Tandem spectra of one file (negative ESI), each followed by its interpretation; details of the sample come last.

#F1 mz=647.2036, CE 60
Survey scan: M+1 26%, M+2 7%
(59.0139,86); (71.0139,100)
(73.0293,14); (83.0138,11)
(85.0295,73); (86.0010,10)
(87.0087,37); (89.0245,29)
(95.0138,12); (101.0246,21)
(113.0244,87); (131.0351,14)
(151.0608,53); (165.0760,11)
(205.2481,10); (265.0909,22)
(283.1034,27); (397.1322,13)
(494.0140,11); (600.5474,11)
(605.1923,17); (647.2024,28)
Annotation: The ion is C24H39O20-. Confidence 0.99. Observed at 128 s.

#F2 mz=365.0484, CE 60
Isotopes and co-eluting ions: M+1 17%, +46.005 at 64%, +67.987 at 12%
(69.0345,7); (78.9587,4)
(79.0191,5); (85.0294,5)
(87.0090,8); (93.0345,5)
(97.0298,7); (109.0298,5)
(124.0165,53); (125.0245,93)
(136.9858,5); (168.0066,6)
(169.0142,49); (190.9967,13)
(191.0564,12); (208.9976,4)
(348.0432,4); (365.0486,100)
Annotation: The ion is C14H14NaO10-. Likely class: Organooxygen compounds. Another ion of the same compound would help confirm this. Confidence 0.97. Observed at 115 s.

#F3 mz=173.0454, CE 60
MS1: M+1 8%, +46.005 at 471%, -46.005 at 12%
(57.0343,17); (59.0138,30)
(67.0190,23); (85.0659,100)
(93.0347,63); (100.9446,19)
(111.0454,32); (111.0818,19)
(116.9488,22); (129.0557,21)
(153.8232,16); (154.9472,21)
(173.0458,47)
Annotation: Main product ions: 111.0454 C6H7O2-, 93.0347 C6H5O-, 85.0659 C5H9O-, 59.0138 C2H3O2-. The ion is C7H9O5-. Confidence 1.00. Observed at 130 s.

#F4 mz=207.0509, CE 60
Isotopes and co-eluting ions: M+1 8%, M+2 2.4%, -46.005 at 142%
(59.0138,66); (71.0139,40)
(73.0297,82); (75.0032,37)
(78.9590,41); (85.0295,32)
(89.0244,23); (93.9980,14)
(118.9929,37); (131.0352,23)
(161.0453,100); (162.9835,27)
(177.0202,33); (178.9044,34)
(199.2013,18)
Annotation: The ion is C7H11O7-. Confidence 1.00. Observed at 113 s.

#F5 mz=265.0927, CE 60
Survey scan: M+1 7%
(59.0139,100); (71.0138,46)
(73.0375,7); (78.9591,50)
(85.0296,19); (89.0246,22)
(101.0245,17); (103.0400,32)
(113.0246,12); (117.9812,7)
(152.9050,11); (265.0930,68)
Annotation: C10H17O8-; most likely C10H18O8 as [M-H]-. No structure assigned. Likely class: Organooxygen compounds. Confidence 0.95. Observed at 128 s.
Chance of each structure for C10H18O8 [M-H]-: CC(C)(OC1OC(CO)C(O)C(O)C1O)C(=O)O: 0.23; not listed: 0.77

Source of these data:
Sample origin: Quercus ilex
Mass spectrometer: Thermo Q Exactive Orbitrap
Study design: Holm oak seedlings from two populations were either kept well watered and uninoculated or exposed to combined stress (Phytophthora cinnamomi inoculation plus withheld water). Leaf metabolomes were compared on day 12 to find pathways tied to pathogen and drought response.
Preparation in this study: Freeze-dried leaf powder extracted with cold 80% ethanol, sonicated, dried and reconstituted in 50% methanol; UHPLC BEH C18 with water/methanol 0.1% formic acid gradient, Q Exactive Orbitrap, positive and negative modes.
Method: negative mode
Material: leaf
Treatment: combined stress (P. cinnamomi inoculation plus drought)
Time: day 12
Data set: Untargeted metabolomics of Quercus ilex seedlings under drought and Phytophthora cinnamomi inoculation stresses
